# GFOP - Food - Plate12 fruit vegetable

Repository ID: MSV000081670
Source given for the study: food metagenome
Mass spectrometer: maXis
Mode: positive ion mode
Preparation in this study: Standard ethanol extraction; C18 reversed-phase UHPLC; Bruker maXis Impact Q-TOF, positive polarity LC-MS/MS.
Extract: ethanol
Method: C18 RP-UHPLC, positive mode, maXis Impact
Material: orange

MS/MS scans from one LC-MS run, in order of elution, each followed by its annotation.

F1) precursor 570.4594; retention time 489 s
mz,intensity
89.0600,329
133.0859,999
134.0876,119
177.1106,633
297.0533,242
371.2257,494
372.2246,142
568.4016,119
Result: Ion C29H64NO9+, likely [M+NH4]+ of C29H60O9; structure open. Likely class: Organooxygen compounds. Confidence 0.92.
Peaks:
  371.2257: C16H35O9+
  133.0859: C6H13O3+
  89.0600: C4H9O2+
Possible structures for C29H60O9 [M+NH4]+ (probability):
  CCCCCCCCCCCC(C)OCCOCCOCCOCCOCCOCCOCCOCCO 0.26
  CCCCCCCCCCCCCOCCOCCOCCOCCOCCOCCOCCOCCO 0.14
  CCCCCCCCCCC(CC)OCCOCCOCCOCCOCCOCCOCCOCCO (in silico) 0.04
  CCCCCCC(CCCCCC)OCCOCCOCCOCCOCCOCCOCCOCCO (in silico) 0.03
  other 0.53

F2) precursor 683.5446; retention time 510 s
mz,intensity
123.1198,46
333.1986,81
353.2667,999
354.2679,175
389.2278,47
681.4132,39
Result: The ion is C38H76NaO8+. Confidence 0.95.
Peaks:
  353.2667: C19H38NaO4+

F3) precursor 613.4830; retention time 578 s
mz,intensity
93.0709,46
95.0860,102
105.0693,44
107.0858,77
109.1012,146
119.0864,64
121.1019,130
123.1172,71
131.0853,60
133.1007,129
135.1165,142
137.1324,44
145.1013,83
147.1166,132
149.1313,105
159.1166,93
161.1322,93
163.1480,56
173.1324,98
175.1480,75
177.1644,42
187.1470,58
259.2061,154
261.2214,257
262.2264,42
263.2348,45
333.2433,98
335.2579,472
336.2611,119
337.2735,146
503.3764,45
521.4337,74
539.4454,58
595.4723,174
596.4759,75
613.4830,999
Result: The ion is C39H65O5+. Likely class: Glycerolipids. Confidence 1.00.
Peaks:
  613.4830: C39H65O5+ (precursor)
  595.4723: C39H63O4+
  539.4454: C36H59O3+
  521.4337: C36H57O2+
  337.2735: C21H37O3+
  335.2579: C21H35O3+
  333.2433: C21H33O3+
  261.2214: C18H29O+
  259.2061: C18H27O+
  177.1644: C13H21+
  175.1480: C13H19+
  173.1324: C13H17+
  163.1480: C12H19+
  161.1322: C12H17+
  159.1166: C12H15+
  147.1166: C11H15+
  145.1013: C11H13+
  137.1324: C10H17+
  135.1165: C10H15+
  133.1007: C10H13+
  131.0853: C10H11+
  123.1172: C9H15+
  121.1019: C9H13+
  119.0864: C9H11+
  109.1012: C8H13+
  107.0858: C8H11+
  105.0693: C8H9+
  95.0860: C7H11+

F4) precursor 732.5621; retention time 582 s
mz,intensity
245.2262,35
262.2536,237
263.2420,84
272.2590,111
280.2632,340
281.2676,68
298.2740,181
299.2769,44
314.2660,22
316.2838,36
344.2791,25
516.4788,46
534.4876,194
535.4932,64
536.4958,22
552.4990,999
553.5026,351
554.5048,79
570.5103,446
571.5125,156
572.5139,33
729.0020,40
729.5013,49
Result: Ion C40H78NO10+, likely [M+H]+ of C40H77NO10; structure open. Likely class: Sphingolipids. Confidence 0.99.
Peaks:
  570.5103: C34H68NO5+
  552.4990: C34H66NO4+
  534.4876: C34H64NO3+
  298.2740: C18H36NO2+
  280.2632: C18H34NO+
  272.2590: C16H34NO2+
  262.2536: C18H32N+

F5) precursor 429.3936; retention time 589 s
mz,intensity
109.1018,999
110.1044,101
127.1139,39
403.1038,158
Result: The ion is C26H53O4+. Confidence 0.97.
Peaks:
  109.1018: C8H13+

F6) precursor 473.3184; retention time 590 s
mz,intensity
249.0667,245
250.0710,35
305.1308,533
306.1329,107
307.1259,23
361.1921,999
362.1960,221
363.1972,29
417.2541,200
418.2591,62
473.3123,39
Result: Ion C29H46O3P+, likely [M+H]+ of C29H45O3P; structure open. Likely class: Benzene and substituted derivatives. Confidence 0.94.
Peaks:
  473.3123: C29H46O3P+ (precursor)
  417.2541: C25H38O3P+
  361.1921: C21H30O3P+
  305.1308: C17H22O3P+
  249.0667: C13H14O3P+
Possible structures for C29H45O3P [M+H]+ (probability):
  CC(C)(C)c1ccc(OP(C)(=O)Oc2ccc(C(C)(C)C)cc2C(C)(C)C)c(C(C)(C)C)c1 0.25
  bis(2,4-ditert-butylphenyl) methyl phosphite, COP(Oc1ccc(C(C)(C)C)cc1C(C)(C)C)Oc1ccc(C(C)(C)C)cc1C(C)(C)C 0.14
  Cc1cc(C(C)(C)C)c(OP(O)Oc2ccc(C(C)(C)C)cc2C(C)(C)C)c(C(C)(C)C)c1 0.11
  other 0.50

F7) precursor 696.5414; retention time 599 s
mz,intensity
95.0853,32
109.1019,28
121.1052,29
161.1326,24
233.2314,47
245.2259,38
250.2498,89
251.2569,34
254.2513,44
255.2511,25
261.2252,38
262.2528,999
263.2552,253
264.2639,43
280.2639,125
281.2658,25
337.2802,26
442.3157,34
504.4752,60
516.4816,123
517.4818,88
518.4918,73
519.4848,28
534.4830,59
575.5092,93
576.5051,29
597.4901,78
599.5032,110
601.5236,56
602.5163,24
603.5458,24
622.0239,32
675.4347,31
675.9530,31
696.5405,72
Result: Ion C40H74NO8+, likely [M+H]+ of C40H73NO8; structure open. Likely class: Sphingolipids. Confidence 0.95.
Peaks:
  696.5405: C40H74NO8+ (precursor)
  599.5032: C39H67O4+
  597.4901: C39H65O4+
  518.4918: C34H64NO2+
  517.4818: C31H65O5+
  504.4752: C33H62NO2+
  280.2639: C18H34NO+
  262.2528: C18H32N+

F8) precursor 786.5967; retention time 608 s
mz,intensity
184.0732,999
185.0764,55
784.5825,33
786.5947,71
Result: The ion is C44H85NO8P+. Likely class: Glycerophospholipids. Confidence 1.00.
Peaks:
  786.5947: C44H85NO8P+ (precursor)
  184.0732: C5H15NO4P+

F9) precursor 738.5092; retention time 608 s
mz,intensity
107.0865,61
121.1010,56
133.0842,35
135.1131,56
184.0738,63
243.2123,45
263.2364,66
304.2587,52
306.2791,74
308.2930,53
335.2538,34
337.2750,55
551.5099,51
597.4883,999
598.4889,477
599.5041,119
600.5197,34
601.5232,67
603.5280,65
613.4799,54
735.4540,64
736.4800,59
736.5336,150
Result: The ion is C41H73NO8P+. Likely class: Glycerophospholipids. Confidence 1.00.
Peaks:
  599.5041: C39H67O4+
  597.4883: C39H65O4+
  337.2750: C21H37O3+
  306.2791: C20H36NO+
  263.2364: C18H31O+
  184.0738: C5H15NO4P+
  121.1010: C9H13+

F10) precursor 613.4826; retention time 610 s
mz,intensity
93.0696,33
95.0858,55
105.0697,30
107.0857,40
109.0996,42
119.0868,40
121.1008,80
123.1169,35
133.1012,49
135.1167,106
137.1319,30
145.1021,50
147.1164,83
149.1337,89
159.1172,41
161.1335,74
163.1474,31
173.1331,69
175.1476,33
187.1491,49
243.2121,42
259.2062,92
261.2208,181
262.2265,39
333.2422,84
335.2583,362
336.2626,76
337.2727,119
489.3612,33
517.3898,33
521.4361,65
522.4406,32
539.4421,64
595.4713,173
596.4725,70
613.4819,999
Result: Ion C39H65O5+, likely [M+H]+ of C39H64O5; structure open. Likely class: Glycerolipids. Confidence 0.94.
Peaks:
  613.4819: C39H65O5+ (precursor)
  595.4713: C39H63O4+
  521.4361: C36H57O2+
  517.3898: C32H53O5+
  337.2727: C21H37O3+
  335.2583: C21H35O3+
  333.2422: C21H33O3+
  261.2208: C18H29O+
  259.2062: C18H27O+
  175.1476: C13H19+
  173.1331: C13H17+
  163.1474: C12H19+
  159.1172: C12H15+
  147.1164: C11H15+
  137.1319: C10H17+
  135.1167: C10H15+
  133.1012: C10H13+
  123.1169: C9H15+
  121.1008: C9H13+
  107.0857: C8H11+
  105.0697: C8H9+
  95.0858: C7H11+
  93.0696: C7H9+

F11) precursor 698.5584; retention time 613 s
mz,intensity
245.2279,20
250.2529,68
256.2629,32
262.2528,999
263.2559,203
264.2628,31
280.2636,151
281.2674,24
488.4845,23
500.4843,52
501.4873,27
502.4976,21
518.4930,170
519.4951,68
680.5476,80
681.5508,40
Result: Ion C40H76NO8+, likely [M+H]+ of C40H75NO8; structure open. Likely class: Sphingolipids. Confidence 0.99.
Peaks:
  680.5476: C40H74NO7+
  518.4930: C34H64NO2+
  500.4843: C34H62NO+
  280.2636: C18H34NO+
  262.2528: C18H32N+
  250.2529: C17H32N+

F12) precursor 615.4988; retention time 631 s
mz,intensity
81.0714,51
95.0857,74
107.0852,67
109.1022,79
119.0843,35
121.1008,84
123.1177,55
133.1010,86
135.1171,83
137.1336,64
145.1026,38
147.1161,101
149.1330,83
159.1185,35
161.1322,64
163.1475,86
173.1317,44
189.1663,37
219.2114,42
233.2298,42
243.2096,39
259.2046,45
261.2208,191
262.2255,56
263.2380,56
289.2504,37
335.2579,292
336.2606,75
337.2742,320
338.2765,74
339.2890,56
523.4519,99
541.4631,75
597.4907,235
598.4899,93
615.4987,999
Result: Ion formula probably C39H67O5+.
Peaks:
  615.4987: C39H67O5+ (precursor)
  541.4631: C36H61O3+
  523.4519: C36H59O2+
  339.2890: C21H39O3+
  337.2742: C21H37O3+
  335.2579: C21H35O3+
  263.2380: C18H31O+
  261.2208: C18H29O+
  259.2046: C18H27O+
  243.2096: C18H27+
  219.2114: C16H27+
  173.1317: C13H17+
  163.1475: C12H19+
  161.1322: C12H17+
  149.1330: C11H17+
  147.1161: C11H15+
  135.1171: C10H15+
  133.1010: C10H13+
  123.1177: C9H15+
  121.1008: C9H13+
  107.0852: C8H11+
  95.0857: C7H11+

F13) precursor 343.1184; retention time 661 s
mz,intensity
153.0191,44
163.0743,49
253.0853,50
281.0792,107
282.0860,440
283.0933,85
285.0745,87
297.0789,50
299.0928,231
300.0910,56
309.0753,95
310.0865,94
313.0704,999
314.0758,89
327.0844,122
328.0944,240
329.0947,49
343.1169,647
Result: Putatively zapotin (C19H18O6, [M+H]+): COc1cccc(OC)c1-c1cc(=O)c2c(OC)c(OC)ccc2o1 Ambiguous: Scutellarein tetramethyl ether (COc1ccc(-c2cc(=O)c3c(OC)c(OC)c(OC)cc3o2)cc1) fits too. Compound class: Phenylpropanoids and polyketides / Flavonoids.
Peaks:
  343.1169: C19H19O6+ (precursor)
  328.0944: C18H16O6+•
  313.0704: C17H13O6+
  309.0753: C18H13O5+
  253.0853: C16H13O3+

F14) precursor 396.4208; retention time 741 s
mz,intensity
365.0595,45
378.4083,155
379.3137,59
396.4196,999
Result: The ion is C26H54NO+. Confidence 0.93.
Peaks:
  396.4196: C26H54NO+ (precursor)
  378.4083: C26H52N+

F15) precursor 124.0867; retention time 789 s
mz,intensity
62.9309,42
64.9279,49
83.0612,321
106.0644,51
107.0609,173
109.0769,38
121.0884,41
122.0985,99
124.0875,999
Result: The ion is C6H10N3+. Likely class: Diazines. Confidence 1.00.
Peaks:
  124.0875: C6H10N3+ (precursor)
  107.0609: C6H7N2+
  83.0612: C4H7N2+
